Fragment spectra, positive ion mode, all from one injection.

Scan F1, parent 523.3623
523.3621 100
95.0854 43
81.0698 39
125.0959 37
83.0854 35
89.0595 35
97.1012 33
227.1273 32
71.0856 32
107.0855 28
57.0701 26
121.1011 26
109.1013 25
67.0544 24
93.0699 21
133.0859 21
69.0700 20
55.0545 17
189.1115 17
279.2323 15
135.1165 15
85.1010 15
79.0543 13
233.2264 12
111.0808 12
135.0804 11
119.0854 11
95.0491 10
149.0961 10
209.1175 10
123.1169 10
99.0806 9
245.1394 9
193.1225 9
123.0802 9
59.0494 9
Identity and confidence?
Level 4: C30H51O7+. RT = 454 s.
Peaks:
- m/z 55.0545 C4H7+
- m/z 57.0701 C4H9+
- m/z 59.0494 C3H7O+
- m/z 67.0544 C5H7+
- m/z 69.0700 C5H9+
- m/z 71.0856 C5H11+
- m/z 79.0543 C6H7+
- m/z 81.0698 C6H9+
- m/z 83.0854 C6H11+
- m/z 85.1010 C6H13+
- m/z 93.0699 C7H9+
- m/z 95.0491 C6H7O+
- m/z 95.0854 C7H11+
- m/z 97.1012 C7H13+
- m/z 99.0806 C6H11O+
- m/z 107.0855 C8H11+
- m/z 109.1013 C8H13+
- m/z 111.0808 C7H11O+
- m/z 119.0854 C9H11+
- m/z 123.0802 C8H11O+
- m/z 123.1169 C9H15+
- m/z 135.0804 C9H11O+
- m/z 135.1165 C10H15+
- m/z 149.0961 C10H13O+
- m/z 189.1115 C9H17O4+
- m/z 193.1225 C12H17O2+
- m/z 209.1175 C12H17O3+
- m/z 227.1273 C12H19O4+
- m/z 233.2264 C17H29+
- m/z 279.2323 C18H31O2+
- m/z 523.3621 precursor

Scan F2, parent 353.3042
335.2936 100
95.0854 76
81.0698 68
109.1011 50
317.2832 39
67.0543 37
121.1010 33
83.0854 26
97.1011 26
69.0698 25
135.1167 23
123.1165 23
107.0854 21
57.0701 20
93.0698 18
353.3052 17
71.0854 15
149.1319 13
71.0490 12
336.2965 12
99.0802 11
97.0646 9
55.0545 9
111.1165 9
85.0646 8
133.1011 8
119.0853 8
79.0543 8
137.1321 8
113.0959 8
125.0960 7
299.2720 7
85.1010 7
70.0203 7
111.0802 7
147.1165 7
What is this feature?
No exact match. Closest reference: FA 18:2;O ([M+H]+ 297.2424), shifted by +56.0626 (+C4H8). Ion C22H41O3+, neutral C22H40O3. Likely change: C4H8 more (longer chain). The scaffold is a hypothesis. RT = 425 s.
Peaks:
- m/z 55.0545 C4H7+
- m/z 57.0701 C4H9+
- m/z 67.0543 C5H7+
- m/z 69.0698 C5H9+
- m/z 71.0490 C4H7O+
- m/z 71.0854 C5H11+
- m/z 79.0543 C6H7+
- m/z 81.0698 C6H9+
- m/z 83.0854 C6H11+
- m/z 85.0646 C5H9O+
- m/z 85.1010 C6H13+
- m/z 93.0698 C7H9+
- m/z 95.0854 C7H11+
- m/z 97.0646 C6H9O+
- m/z 97.1011 C7H13+
- m/z 99.0802 C6H11O+
- m/z 107.0854 C8H11+
- m/z 109.1011 C8H13+
- m/z 111.0802 C7H11O+
- m/z 111.1165 C8H15+
- m/z 119.0853 C9H11+
- m/z 123.1165 C9H15+
- m/z 133.1011 C10H13+
- m/z 135.1167 C10H15+
- m/z 137.1321 C10H17+
- m/z 147.1165 C11H15+
- m/z 149.1319 C11H17+
- m/z 299.2720 C22H35+ loss of 3 H2O
- m/z 317.2832 C22H37O+ loss of 2 H2O
- m/z 335.2936 C22H39O2+ loss of H2O
- m/z 353.3052 precursor

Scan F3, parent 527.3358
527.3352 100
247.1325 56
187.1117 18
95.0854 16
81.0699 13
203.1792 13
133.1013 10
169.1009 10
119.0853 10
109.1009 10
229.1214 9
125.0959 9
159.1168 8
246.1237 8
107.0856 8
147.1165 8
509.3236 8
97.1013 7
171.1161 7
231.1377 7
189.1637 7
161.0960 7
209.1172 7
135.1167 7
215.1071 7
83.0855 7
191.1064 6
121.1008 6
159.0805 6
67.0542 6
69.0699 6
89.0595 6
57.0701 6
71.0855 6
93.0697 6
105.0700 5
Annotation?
Ion formula probably C32H47O6+. (p = 0.63). RT = 470 s.
Peaks:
- m/z 57.0701 C4H9+
- m/z 67.0542 C5H7+
- m/z 69.0699 C5H9+
- m/z 71.0855 C5H11+
- m/z 81.0699 C6H9+
- m/z 83.0855 C6H11+
- m/z 93.0697 C7H9+
- m/z 95.0854 C7H11+
- m/z 97.1013 C7H13+
- m/z 105.0700 C8H9+
- m/z 107.0856 C8H11+
- m/z 109.1009 C8H13+
- m/z 119.0853 C9H11+
- m/z 133.1013 C10H13+
- m/z 135.1167 C10H15+
- m/z 147.1165 C11H15+
- m/z 159.0805 C11H11O+
- m/z 159.1168 C12H15+
- m/z 161.0960 C11H13O+
- m/z 169.1009 C13H13+
- m/z 171.1161 C13H15+
- m/z 187.1117 C13H15O+
- m/z 189.1637 C14H21+
- m/z 191.1064 C12H15O2+
- m/z 203.1792 C15H23+
- m/z 209.1172 C12H17O3+
- m/z 215.1071 C14H15O2+
- m/z 229.1214 C15H17O2+
- m/z 231.1377 C15H19O2+
- m/z 247.1325 C15H19O3+
- m/z 527.3352 precursor

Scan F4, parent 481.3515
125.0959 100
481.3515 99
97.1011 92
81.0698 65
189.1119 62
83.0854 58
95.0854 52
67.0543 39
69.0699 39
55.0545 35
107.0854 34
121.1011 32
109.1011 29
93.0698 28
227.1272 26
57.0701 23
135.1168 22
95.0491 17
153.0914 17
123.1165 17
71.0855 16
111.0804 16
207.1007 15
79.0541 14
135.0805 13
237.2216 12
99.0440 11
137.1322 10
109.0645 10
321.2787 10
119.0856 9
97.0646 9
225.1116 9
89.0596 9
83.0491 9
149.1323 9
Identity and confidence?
Ion formula probably C28H49O6+. (p = 0.81). RT = 489 s.
Peaks:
- m/z 55.0545 C4H7+
- m/z 57.0701 C4H9+
- m/z 67.0543 C5H7+
- m/z 69.0699 C5H9+
- m/z 71.0855 C5H11+
- m/z 79.0541 C6H7+
- m/z 81.0698 C6H9+
- m/z 83.0491 C5H7O+
- m/z 83.0854 C6H11+
- m/z 93.0698 C7H9+
- m/z 95.0491 C6H7O+
- m/z 95.0854 C7H11+
- m/z 97.0646 C6H9O+
- m/z 97.1011 C7H13+
- m/z 99.0440 C5H7O2+
- m/z 107.0854 C8H11+
- m/z 109.0645 C7H9O+
- m/z 109.1011 C8H13+
- m/z 111.0804 C7H11O+
- m/z 119.0856 C9H11+
- m/z 123.1165 C9H15+
- m/z 135.0805 C9H11O+
- m/z 135.1168 C10H15+
- m/z 137.1322 C10H17+
- m/z 149.1323 C11H17+
- m/z 153.0914 C9H13O2+
- m/z 189.1119 C9H17O4+
- m/z 207.1007 C12H15O3+
- m/z 225.1116 C12H17O4+
- m/z 227.1272 C12H19O4+
- m/z 237.2216 C16H29O+
- m/z 321.2787 C21H37O2+
- m/z 481.3515 precursor

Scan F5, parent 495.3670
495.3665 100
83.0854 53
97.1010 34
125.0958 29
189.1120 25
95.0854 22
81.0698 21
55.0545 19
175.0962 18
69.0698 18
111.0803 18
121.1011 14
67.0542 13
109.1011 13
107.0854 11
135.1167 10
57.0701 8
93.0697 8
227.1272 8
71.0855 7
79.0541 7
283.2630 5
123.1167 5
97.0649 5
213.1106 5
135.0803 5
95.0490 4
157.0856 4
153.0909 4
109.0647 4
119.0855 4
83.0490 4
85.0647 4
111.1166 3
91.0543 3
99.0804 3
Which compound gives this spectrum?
Ion formula probably C29H51O6+. (p = 0.62). RT = 513 s.
Peaks:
- m/z 55.0545 C4H7+
- m/z 57.0701 C4H9+
- m/z 67.0542 C5H7+
- m/z 69.0698 C5H9+
- m/z 71.0855 C5H11+
- m/z 79.0541 C6H7+
- m/z 81.0698 C6H9+
- m/z 83.0490 C5H7O+
- m/z 83.0854 C6H11+
- m/z 85.0647 C5H9O+
- m/z 91.0543 C7H7+
- m/z 93.0697 C7H9+
- m/z 95.0490 C6H7O+
- m/z 95.0854 C7H11+
- m/z 97.0649 C6H9O+
- m/z 97.1010 C7H13+
- m/z 99.0804 C6H11O+
- m/z 107.0854 C8H11+
- m/z 109.0647 C7H9O+
- m/z 109.1011 C8H13+
- m/z 111.0803 C7H11O+
- m/z 111.1166 C8H15+
- m/z 119.0855 C9H11+
- m/z 123.1167 C9H15+
- m/z 135.0803 C9H11O+
- m/z 135.1167 C10H15+
- m/z 153.0909 C9H13O2+
- m/z 157.0856 C8H13O3+
- m/z 175.0962 C8H15O4+
- m/z 189.1120 C9H17O4+
- m/z 227.1272 C12H19O4+
- m/z 283.2630 C18H35O2+
- m/z 495.3665 precursor

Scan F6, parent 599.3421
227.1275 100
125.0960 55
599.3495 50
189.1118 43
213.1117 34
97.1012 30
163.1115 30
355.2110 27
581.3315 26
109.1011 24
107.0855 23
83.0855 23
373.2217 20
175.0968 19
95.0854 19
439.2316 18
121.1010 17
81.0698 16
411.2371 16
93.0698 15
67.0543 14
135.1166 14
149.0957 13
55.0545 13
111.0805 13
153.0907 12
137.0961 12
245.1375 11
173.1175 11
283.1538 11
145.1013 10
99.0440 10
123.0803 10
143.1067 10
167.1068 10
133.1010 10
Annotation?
Ion formula probably C31H51O11+. Another ion of the same compound would help confirm this. (p = 0.70). RT = 353 s.
Peaks:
- m/z 55.0545 C4H7+
- m/z 67.0543 C5H7+
- m/z 81.0698 C6H9+
- m/z 83.0855 C6H11+
- m/z 93.0698 C7H9+
- m/z 95.0854 C7H11+
- m/z 97.1012 C7H13+
- m/z 99.0440 C5H7O2+
- m/z 107.0855 C8H11+
- m/z 109.1011 C8H13+
- m/z 111.0805 C7H11O+
- m/z 123.0803 C8H11O+
- m/z 133.1010 C10H13+
- m/z 135.1166 C10H15+
- m/z 137.0961 C9H13O+
- m/z 143.1067 C8H15O2+
- m/z 145.1013 C11H13+
- m/z 149.0957 C10H13O+
- m/z 153.0907 C9H13O2+
- m/z 163.1115 C11H15O+
- m/z 167.1068 C10H15O2+
- m/z 173.1175 C9H17O3+
- m/z 175.0968 C8H15O4+
- m/z 189.1118 C9H17O4+
- m/z 213.1117 C11H17O4+
- m/z 227.1275 C12H19O4+
- m/z 245.1375 C12H21O5+
- m/z 283.1538 C15H23O5+
- m/z 355.2110 C19H31O6+
- m/z 373.2217 C19H33O7+
- m/z 411.2371 C22H35O7+
- m/z 439.2316 C23H35O8+
- m/z 581.3315 C31H49O10+ loss of H2O

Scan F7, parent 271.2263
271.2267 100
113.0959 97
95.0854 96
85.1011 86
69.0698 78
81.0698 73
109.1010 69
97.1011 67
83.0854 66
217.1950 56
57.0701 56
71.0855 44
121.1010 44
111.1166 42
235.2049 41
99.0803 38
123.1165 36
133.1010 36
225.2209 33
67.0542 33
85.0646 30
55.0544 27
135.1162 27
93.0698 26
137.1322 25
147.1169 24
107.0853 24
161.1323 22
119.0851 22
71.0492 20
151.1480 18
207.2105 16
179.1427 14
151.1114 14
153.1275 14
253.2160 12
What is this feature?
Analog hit: FA 18:1;O2 | [M+H-H2O]+ | delta -26.0157 | -C2H2. Ion formula C16H31O3+. The scaffold is a hypothesis. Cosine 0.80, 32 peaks. RT = 397 s.
Peaks:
- m/z 55.0544 C4H7+
- m/z 57.0701 C4H9+
- m/z 67.0542 C5H7+
- m/z 69.0698 C5H9+
- m/z 71.0855 C5H11+
- m/z 81.0698 C6H9+
- m/z 83.0854 C6H11+
- m/z 85.1011 C6H13+
- m/z 93.0698 C7H9+
- m/z 95.0854 C7H11+
- m/z 97.1011 C7H13+
- m/z 99.0803 C6H11O+
- m/z 107.0853 C8H11+
- m/z 109.1010 C8H13+
- m/z 111.1166 C8H15+
- m/z 113.0959 C7H13O+
- m/z 119.0851 C9H11+
- m/z 123.1165 C9H15+
- m/z 133.1010 C10H13+
- m/z 135.1162 C10H15+
- m/z 137.1322 C10H17+
- m/z 147.1169 C11H15+
- m/z 151.1480 C11H19+
- m/z 153.1275 C10H17O+
- m/z 217.1950 C16H25+ loss of 3 H2O
- m/z 235.2049 C16H27O+ loss of 2 H2O
- m/z 253.2160 C16H29O2+ loss of H2O
- m/z 271.2267 precursor

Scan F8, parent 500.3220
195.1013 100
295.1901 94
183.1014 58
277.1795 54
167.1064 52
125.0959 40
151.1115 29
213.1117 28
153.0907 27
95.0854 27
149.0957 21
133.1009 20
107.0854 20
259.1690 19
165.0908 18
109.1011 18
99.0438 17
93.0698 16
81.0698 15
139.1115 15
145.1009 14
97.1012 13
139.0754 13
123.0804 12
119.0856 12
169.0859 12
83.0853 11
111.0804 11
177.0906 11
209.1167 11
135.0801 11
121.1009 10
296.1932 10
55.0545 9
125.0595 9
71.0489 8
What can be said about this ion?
C26H46NO8+; most likely C26H42O8 as [M+NH4]+. No structure assigned. (p = 0.95). RT = 342 s.
Peaks:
- m/z 55.0545 C4H7+
- m/z 71.0489 C4H7O+
- m/z 81.0698 C6H9+
- m/z 83.0853 C6H11+
- m/z 93.0698 C7H9+
- m/z 95.0854 C7H11+
- m/z 97.1012 C7H13+
- m/z 99.0438 C5H7O2+
- m/z 107.0854 C8H11+
- m/z 109.1011 C8H13+
- m/z 111.0804 C7H11O+
- m/z 119.0856 C9H11+
- m/z 123.0804 C8H11O+
- m/z 125.0595 C7H9O2+
- m/z 133.1009 C10H13+
- m/z 135.0801 C9H11O+
- m/z 139.0754 C8H11O2+
- m/z 139.1115 C9H15O+
- m/z 145.1009 C11H13+
- m/z 149.0957 C10H13O+
- m/z 151.1115 C10H15O+
- m/z 153.0907 C9H13O2+
- m/z 165.0908 C10H13O2+
- m/z 167.1064 C10H15O2+
- m/z 169.0859 C9H13O3+
- m/z 177.0906 C11H13O2+
- m/z 183.1014 C10H15O3+
- m/z 195.1013 C11H15O3+
- m/z 209.1167 C12H17O3+
- m/z 213.1117 C11H17O4+
- m/z 259.1690 C17H23O2+
- m/z 277.1795 C17H25O3+
- m/z 295.1901 C17H27O4+

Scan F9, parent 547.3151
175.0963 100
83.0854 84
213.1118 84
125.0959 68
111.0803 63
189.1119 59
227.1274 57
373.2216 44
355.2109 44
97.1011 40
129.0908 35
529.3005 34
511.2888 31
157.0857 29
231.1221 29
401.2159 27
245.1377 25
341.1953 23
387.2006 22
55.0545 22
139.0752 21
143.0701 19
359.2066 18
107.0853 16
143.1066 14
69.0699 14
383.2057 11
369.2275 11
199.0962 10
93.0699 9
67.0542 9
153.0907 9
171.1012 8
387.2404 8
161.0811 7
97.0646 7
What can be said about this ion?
Formula C26H39FN8O4 ([M+H]+), rings plus double bonds: 11. No structure assigned. RT = 316 s.
Peaks:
- m/z 55.0545 C4H7+
- m/z 67.0542 C5H7+
- m/z 69.0699 C5H9+
- m/z 83.0854 C6H11+
- m/z 97.0646 C6H9O+
- m/z 97.1011 C7H13+
- m/z 107.0853 C8H11+
- m/z 111.0803 C7H11O+
- m/z 129.0908 C7H13O2+
- m/z 139.0752 C8H11O2+
- m/z 143.0701 C7H11O3+
- m/z 143.1066 C8H15O2+
- m/z 153.0907 C9H13O2+
- m/z 157.0857 C8H13O3+
- m/z 171.1012 C9H15O3+
- m/z 175.0963 C8H15O4+
- m/z 189.1119 C9H17O4+
- m/z 199.0962 C10H15O4+
- m/z 213.1118 C11H17O4+
- m/z 227.1274 C12H19O4+
- m/z 231.1221 C10H13N7+•
- m/z 245.1377 C11H15N7+•
- m/z 355.2109 C18H25N7O+•
- m/z 359.2066 C19H27N4O3+
- m/z 369.2275 C21H29N4O2+
- m/z 401.2159 C19H27N7O3+•
- m/z 511.2888 C26H37N7O4+•

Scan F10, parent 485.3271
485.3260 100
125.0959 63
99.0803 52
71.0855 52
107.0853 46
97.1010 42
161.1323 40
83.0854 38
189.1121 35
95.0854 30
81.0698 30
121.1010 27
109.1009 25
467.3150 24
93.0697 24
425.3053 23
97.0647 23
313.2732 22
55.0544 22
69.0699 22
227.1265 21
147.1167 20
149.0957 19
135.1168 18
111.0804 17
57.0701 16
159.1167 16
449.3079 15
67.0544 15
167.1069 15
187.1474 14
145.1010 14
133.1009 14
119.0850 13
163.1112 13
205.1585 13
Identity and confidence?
Ion formula C30H45O5+; adduct and structure open. (p = 1.00). RT = 395 s.
Peaks:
- m/z 55.0544 C4H7+
- m/z 57.0701 C4H9+
- m/z 67.0544 C5H7+
- m/z 69.0699 C5H9+
- m/z 71.0855 C5H11+
- m/z 81.0698 C6H9+
- m/z 83.0854 C6H11+
- m/z 93.0697 C7H9+
- m/z 95.0854 C7H11+
- m/z 97.0647 C6H9O+
- m/z 97.1010 C7H13+
- m/z 99.0803 C6H11O+
- m/z 107.0853 C8H11+
- m/z 109.1009 C8H13+
- m/z 111.0804 C7H11O+
- m/z 119.0850 C9H11+
- m/z 133.1009 C10H13+
- m/z 135.1168 C10H15+
- m/z 145.1010 C11H13+
- m/z 147.1167 C11H15+
- m/z 149.0957 C10H13O+
- m/z 159.1167 C12H15+
- m/z 161.1323 C12H17+
- m/z 163.1112 C11H15O+
- m/z 167.1069 C10H15O2+
- m/z 187.1474 C14H19+
- m/z 189.1121 C9H17O4+
- m/z 205.1585 C14H21O+
- m/z 227.1265 C12H19O4+
- m/z 313.2732 C19H37O3+
- m/z 425.3053 C28H41O3+ loss of C2H4O2
- m/z 467.3150 C30H43O4+ loss of H2O
- m/z 485.3260 precursor

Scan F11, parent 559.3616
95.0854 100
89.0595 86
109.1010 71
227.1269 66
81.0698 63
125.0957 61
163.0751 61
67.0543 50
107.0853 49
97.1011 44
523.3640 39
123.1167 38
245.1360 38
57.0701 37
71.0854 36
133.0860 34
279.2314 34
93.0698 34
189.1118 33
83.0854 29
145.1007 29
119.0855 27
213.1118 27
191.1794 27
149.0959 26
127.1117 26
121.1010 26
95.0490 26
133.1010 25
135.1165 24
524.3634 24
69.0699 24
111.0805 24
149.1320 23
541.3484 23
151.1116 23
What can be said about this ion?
Ion C33H51O7+; neutral C33H50O7, RDBE 9; structure open. RT = 441 s.
Peaks:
- m/z 57.0701 C4H9+
- m/z 67.0543 C5H7+
- m/z 69.0699 C5H9+
- m/z 71.0854 C5H11+
- m/z 81.0698 C6H9+
- m/z 83.0854 C6H11+
- m/z 93.0698 C7H9+
- m/z 95.0490 C6H7O+
- m/z 95.0854 C7H11+
- m/z 97.1011 C7H13+
- m/z 107.0853 C8H11+
- m/z 109.1010 C8H13+
- m/z 111.0805 C7H11O+
- m/z 119.0855 C9H11+
- m/z 123.1167 C9H15+
- m/z 127.1117 C8H15O+
- m/z 133.1010 C10H13+
- m/z 135.1165 C10H15+
- m/z 145.1007 C11H13+
- m/z 149.0959 C10H13O+
- m/z 149.1320 C11H17+
- m/z 151.1116 C10H15O+
- m/z 163.0751 C10H11O2+
- m/z 189.1118 C9H17O4+
- m/z 191.1794 C14H23+
- m/z 213.1118 C11H17O4+
- m/z 227.1269 C12H19O4+
- m/z 279.2314 C18H31O2+

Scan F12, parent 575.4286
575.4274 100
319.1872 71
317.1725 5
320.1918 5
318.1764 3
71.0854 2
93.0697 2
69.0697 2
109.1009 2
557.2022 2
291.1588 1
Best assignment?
C33H60NaO6+; most likely C33H60O6 as [M+Na]+. No structure assigned. (p = 0.96). RT = 585 s.
Peaks:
- m/z 317.1725 C17H26NaO4+
- m/z 319.1872 C17H28NaO4+
- m/z 575.4274 precursor

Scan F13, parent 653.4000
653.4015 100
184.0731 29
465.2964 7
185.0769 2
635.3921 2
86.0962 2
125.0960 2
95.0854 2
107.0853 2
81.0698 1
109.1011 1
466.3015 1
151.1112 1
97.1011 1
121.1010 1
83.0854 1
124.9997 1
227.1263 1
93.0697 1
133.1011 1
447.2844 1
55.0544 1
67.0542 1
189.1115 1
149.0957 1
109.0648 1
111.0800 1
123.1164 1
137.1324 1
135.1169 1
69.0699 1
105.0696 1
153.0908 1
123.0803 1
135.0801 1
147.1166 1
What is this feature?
The ion is best explained as C34H57N2O10+. RT = 418 s.
Peaks:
- m/z 81.0698 C6H9+
- m/z 86.0962 C5H12N+
- m/z 95.0854 C7H11+
- m/z 97.1011 C7H13+
- m/z 107.0853 C8H11+
- m/z 109.1011 C8H13+
- m/z 151.1112 C10H15O+
- m/z 184.0731 C9H12O4+•
- m/z 465.2964 C25H41N2O6+
- m/z 653.4015 precursor

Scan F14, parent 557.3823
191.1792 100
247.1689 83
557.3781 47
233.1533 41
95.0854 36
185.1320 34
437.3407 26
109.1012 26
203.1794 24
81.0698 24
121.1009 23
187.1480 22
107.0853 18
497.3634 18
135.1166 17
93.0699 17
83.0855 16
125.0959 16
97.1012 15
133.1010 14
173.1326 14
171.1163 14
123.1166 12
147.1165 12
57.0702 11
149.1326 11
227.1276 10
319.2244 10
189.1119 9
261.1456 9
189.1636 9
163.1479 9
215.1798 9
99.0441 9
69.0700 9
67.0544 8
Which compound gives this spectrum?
C34H53O6+; most likely C34H52O6 as [M+H]+. No structure assigned. (p = 0.95). RT = 481 s.
Peaks:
- m/z 57.0702 C4H9+
- m/z 67.0544 C5H7+
- m/z 69.0700 C5H9+
- m/z 81.0698 C6H9+
- m/z 83.0855 C6H11+
- m/z 93.0699 C7H9+
- m/z 95.0854 C7H11+
- m/z 97.1012 C7H13+
- m/z 99.0441 C5H7O2+
- m/z 107.0853 C8H11+
- m/z 109.1012 C8H13+
- m/z 123.1166 C9H15+
- m/z 133.1010 C10H13+
- m/z 135.1166 C10H15+
- m/z 147.1165 C11H15+
- m/z 149.1326 C11H17+
- m/z 163.1479 C12H19+
- m/z 171.1163 C13H15+
- m/z 173.1326 C13H17+
- m/z 185.1320 C14H17+
- m/z 187.1480 C14H19+
- m/z 189.1119 C9H17O4+
- m/z 189.1636 C14H21+
- m/z 191.1792 C14H23+
- m/z 203.1794 C15H23+
- m/z 215.1798 C16H23+
- m/z 227.1276 C12H19O4+
- m/z 233.1533 C15H21O2+
- m/z 247.1689 C16H23O2+
- m/z 437.3407 C30H45O2+
- m/z 497.3634 C32H49O4+ loss of C2H4O2
- m/z 557.3781 precursor

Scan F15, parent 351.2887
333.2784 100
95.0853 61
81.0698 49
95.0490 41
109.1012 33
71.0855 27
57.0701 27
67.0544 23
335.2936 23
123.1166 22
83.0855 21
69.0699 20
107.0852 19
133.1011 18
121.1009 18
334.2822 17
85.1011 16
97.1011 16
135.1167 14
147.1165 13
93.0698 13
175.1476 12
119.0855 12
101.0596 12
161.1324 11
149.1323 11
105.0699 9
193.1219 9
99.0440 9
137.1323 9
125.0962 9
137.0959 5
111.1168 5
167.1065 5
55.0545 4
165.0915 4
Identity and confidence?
Ion formula C22H39O3+; adduct and structure open. (p = 1.00). RT = 483 s.
Peaks:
- m/z 55.0545 C4H7+
- m/z 57.0701 C4H9+
- m/z 67.0544 C5H7+
- m/z 69.0699 C5H9+
- m/z 71.0855 C5H11+
- m/z 81.0698 C6H9+
- m/z 83.0855 C6H11+
- m/z 85.1011 C6H13+
- m/z 93.0698 C7H9+
- m/z 95.0490 C6H7O+
- m/z 95.0853 C7H11+
- m/z 97.1011 C7H13+
- m/z 99.0440 C5H7O2+
- m/z 101.0596 C5H9O2+
- m/z 105.0699 C8H9+
- m/z 107.0852 C8H11+
- m/z 109.1012 C8H13+
- m/z 111.1168 C8H15+
- m/z 119.0855 C9H11+
- m/z 123.1166 C9H15+
- m/z 133.1011 C10H13+
- m/z 135.1167 C10H15+
- m/z 137.0959 C9H13O+
- m/z 137.1323 C10H17+
- m/z 147.1165 C11H15+
- m/z 149.1323 C11H17+
- m/z 161.1324 C12H17+
- m/z 165.0915 C10H13O2+
- m/z 167.1065 C10H15O2+
- m/z 175.1476 C13H19+
- m/z 193.1219 C12H17O2+
- m/z 333.2784 C22H37O2+ loss of H2O

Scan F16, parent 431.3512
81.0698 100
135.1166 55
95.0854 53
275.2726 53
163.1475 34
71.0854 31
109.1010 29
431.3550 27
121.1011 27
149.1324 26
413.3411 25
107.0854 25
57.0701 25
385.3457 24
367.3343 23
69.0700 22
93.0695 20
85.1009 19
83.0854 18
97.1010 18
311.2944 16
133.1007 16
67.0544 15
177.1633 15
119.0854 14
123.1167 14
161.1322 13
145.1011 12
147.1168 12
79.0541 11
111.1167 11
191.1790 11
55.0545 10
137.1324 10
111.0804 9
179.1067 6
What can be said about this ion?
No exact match. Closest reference: Ursolic acid, CC1CCC2(C(=O)O)CCC3(C)C(=CCC4C5(C)CCC(O)C(C)(C)C5CCC43C)C2C1C ([M+H]+ 457.3676), shifted by -26.0157 (-C2H2). So [M+H]+ of C28H46O3. The formula is firmer than the structure. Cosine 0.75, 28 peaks. RT = 491 s.
Peaks:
- m/z 55.0545 C4H7+
- m/z 57.0701 C4H9+
- m/z 67.0544 C5H7+
- m/z 69.0700 C5H9+
- m/z 71.0854 C5H11+
- m/z 79.0541 C6H7+
- m/z 81.0698 C6H9+
- m/z 83.0854 C6H11+
- m/z 93.0695 C7H9+
- m/z 95.0854 C7H11+
- m/z 97.1010 C7H13+
- m/z 107.0854 C8H11+
- m/z 109.1010 C8H13+
- m/z 111.0804 C7H11O+
- m/z 119.0854 C9H11+
- m/z 123.1167 C9H15+
- m/z 133.1007 C10H13+
- m/z 135.1166 C10H15+
- m/z 137.1324 C10H17+
- m/z 145.1011 C11H13+
- m/z 147.1168 C11H15+
- m/z 149.1324 C11H17+
- m/z 161.1322 C12H17+
- m/z 163.1475 C12H19+
- m/z 177.1633 C13H21+
- m/z 191.1790 C14H23+
- m/z 367.3343 C27H43+ loss of CH2O2 + H2O
- m/z 385.3457 C27H45O+ loss of CH2O2
- m/z 413.3411 C28H45O2+ loss of H2O
- m/z 431.3550 precursor

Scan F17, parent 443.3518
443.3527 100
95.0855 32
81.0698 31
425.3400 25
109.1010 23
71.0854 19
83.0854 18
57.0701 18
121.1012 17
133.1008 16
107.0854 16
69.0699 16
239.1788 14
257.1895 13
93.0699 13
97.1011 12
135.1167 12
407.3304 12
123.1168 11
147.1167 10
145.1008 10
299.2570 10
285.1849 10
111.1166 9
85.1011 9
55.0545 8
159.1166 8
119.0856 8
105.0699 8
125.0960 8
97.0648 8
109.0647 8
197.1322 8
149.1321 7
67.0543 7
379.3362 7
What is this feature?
C29H47O3+; most likely C29H46O3 as [M+H]+. No structure assigned. (p = 0.79). RT = 482 s.
Peaks:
- m/z 55.0545 C4H7+
- m/z 57.0701 C4H9+
- m/z 67.0543 C5H7+
- m/z 69.0699 C5H9+
- m/z 71.0854 C5H11+
- m/z 81.0698 C6H9+
- m/z 83.0854 C6H11+
- m/z 85.1011 C6H13+
- m/z 93.0699 C7H9+
- m/z 95.0855 C7H11+
- m/z 97.0648 C6H9O+
- m/z 97.1011 C7H13+
- m/z 105.0699 C8H9+
- m/z 107.0854 C8H11+
- m/z 109.0647 C7H9O+
- m/z 109.1010 C8H13+
- m/z 111.1166 C8H15+
- m/z 119.0856 C9H11+
- m/z 123.1168 C9H15+
- m/z 133.1008 C10H13+
- m/z 135.1167 C10H15+
- m/z 145.1008 C11H13+
- m/z 147.1167 C11H15+
- m/z 149.1321 C11H17+
- m/z 159.1166 C12H15+
- m/z 197.1322 C15H17+
- m/z 239.1788 C18H23+
- m/z 257.1895 C18H25O+
- m/z 285.1849 C19H25O2+
- m/z 299.2570 C18H35O3+
- m/z 379.3362 C28H43+ loss of CH2O2 + H2O
- m/z 407.3304 C29H43O+ loss of 2 H2O
- m/z 425.3400 C29H45O2+ loss of H2O
- m/z 443.3527 precursor

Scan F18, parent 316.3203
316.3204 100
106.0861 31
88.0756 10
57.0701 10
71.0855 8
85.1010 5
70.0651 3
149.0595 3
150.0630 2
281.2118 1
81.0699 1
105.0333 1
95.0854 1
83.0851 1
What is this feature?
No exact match. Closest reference: 2,2'-(Tetradecylimino)diethanol, CCCCCCCCCCCCCCN(CCO)CCO ([M+H]+ 302.3054), shifted by +14.0157 (+CH2). Formula C19H41NO2, [M+H]+. Treat the relationship as a lead only. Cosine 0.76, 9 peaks. RT = 352 s.
Peaks:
- m/z 57.0701 C4H9+
- m/z 70.0651 C4H8N+
- m/z 71.0855 C5H11+
- m/z 83.0851 C6H11+
- m/z 85.1010 C6H13+
- m/z 88.0756 C4H10NO+
- m/z 106.0861 C4H12NO2+
- m/z 316.3204 precursor

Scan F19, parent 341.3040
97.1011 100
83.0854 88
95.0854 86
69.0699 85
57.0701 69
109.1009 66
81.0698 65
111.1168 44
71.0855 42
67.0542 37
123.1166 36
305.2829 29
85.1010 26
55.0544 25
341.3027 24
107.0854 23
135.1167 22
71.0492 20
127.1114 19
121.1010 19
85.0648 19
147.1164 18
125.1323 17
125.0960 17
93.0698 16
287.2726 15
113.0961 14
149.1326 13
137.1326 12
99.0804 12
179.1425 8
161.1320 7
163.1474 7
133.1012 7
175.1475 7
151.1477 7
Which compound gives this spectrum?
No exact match. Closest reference: FA 22:1 ([M+H]+ 339.3258), shifted by +1.9793 (+O -CH2). Ion C21H41O3+, neutral C21H40O3. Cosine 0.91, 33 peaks. RT = 491 s.
Peaks:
- m/z 55.0544 C4H7+
- m/z 57.0701 C4H9+
- m/z 67.0542 C5H7+
- m/z 69.0699 C5H9+
- m/z 71.0492 C4H7O+
- m/z 71.0855 C5H11+
- m/z 81.0698 C6H9+
- m/z 83.0854 C6H11+
- m/z 85.0648 C5H9O+
- m/z 85.1010 C6H13+
- m/z 93.0698 C7H9+
- m/z 95.0854 C7H11+
- m/z 97.1011 C7H13+
- m/z 99.0804 C6H11O+
- m/z 107.0854 C8H11+
- m/z 109.1009 C8H13+
- m/z 111.1168 C8H15+
- m/z 113.0961 C7H13O+
- m/z 123.1166 C9H15+
- m/z 125.1323 C9H17+
- m/z 127.1114 C8H15O+
- m/z 135.1167 C10H15+
- m/z 137.1326 C10H17+
- m/z 149.1326 C11H17+
- m/z 151.1477 C11H19+
- m/z 163.1474 C12H19+
- m/z 179.1425 C12H19O+
- m/z 305.2829 C21H37O+ loss of 2 H2O
- m/z 341.3027 precursor

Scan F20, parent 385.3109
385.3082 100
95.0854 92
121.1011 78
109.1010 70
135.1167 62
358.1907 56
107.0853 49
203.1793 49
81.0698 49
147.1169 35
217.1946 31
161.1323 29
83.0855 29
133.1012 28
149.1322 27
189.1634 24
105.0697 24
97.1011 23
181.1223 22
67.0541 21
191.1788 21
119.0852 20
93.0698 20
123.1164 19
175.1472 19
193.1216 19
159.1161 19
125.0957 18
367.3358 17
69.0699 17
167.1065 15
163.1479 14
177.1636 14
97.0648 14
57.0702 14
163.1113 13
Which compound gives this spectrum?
Ion formula C26H41O2+; adduct and structure open. (p = 1.00). RT = 489 s.
Peaks:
- m/z 57.0702 C4H9+
- m/z 67.0541 C5H7+
- m/z 69.0699 C5H9+
- m/z 81.0698 C6H9+
- m/z 83.0855 C6H11+
- m/z 93.0698 C7H9+
- m/z 95.0854 C7H11+
- m/z 97.0648 C6H9O+
- m/z 97.1011 C7H13+
- m/z 105.0697 C8H9+
- m/z 107.0853 C8H11+
- m/z 109.1010 C8H13+
- m/z 119.0852 C9H11+
- m/z 123.1164 C9H15+
- m/z 133.1012 C10H13+
- m/z 135.1167 C10H15+
- m/z 147.1169 C11H15+
- m/z 149.1322 C11H17+
- m/z 159.1161 C12H15+
- m/z 161.1323 C12H17+
- m/z 163.1113 C11H15O+
- m/z 163.1479 C12H19+
- m/z 167.1065 C10H15O2+
- m/z 175.1472 C13H19+
- m/z 177.1636 C13H21+
- m/z 181.1223 C11H17O2+
- m/z 189.1634 C14H21+
- m/z 191.1788 C14H23+
- m/z 193.1216 C12H17O2+
- m/z 203.1793 C15H23+
- m/z 217.1946 C16H25+
- m/z 385.3082 precursor

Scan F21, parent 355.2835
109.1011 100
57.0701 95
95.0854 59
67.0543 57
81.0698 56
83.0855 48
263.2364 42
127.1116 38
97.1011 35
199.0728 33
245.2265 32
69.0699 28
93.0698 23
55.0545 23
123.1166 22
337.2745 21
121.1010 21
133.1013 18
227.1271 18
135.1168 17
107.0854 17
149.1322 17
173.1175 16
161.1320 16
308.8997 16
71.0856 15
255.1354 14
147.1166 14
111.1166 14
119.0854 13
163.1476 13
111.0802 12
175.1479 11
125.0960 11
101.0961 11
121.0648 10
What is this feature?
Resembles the [M+H]+ spectrum of MG 18:1 (m/z 357.2999); the precursor differs by -H2. That gives C21H38O4 ([M+H]+). The formula is firmer than the structure. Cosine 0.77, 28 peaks. RT = 398 s.
Peaks:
- m/z 55.0545 C4H7+
- m/z 57.0701 C4H9+
- m/z 67.0543 C5H7+
- m/z 69.0699 C5H9+
- m/z 71.0856 C5H11+
- m/z 81.0698 C6H9+
- m/z 83.0855 C6H11+
- m/z 93.0698 C7H9+
- m/z 95.0854 C7H11+
- m/z 97.1011 C7H13+
- m/z 107.0854 C8H11+
- m/z 109.1011 C8H13+
- m/z 111.0802 C7H11O+
- m/z 111.1166 C8H15+
- m/z 119.0854 C9H11+
- m/z 123.1166 C9H15+
- m/z 133.1013 C10H13+
- m/z 135.1168 C10H15+
- m/z 147.1166 C11H15+
- m/z 149.1322 C11H17+
- m/z 161.1320 C12H17+
- m/z 163.1476 C12H19+
- m/z 175.1479 C13H19+
- m/z 245.2265 C18H29+
- m/z 263.2364 C18H31O+ loss of C3H8O3

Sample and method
Source given for the study: built environment
Mass spectrometer: Q Exactive
Sample: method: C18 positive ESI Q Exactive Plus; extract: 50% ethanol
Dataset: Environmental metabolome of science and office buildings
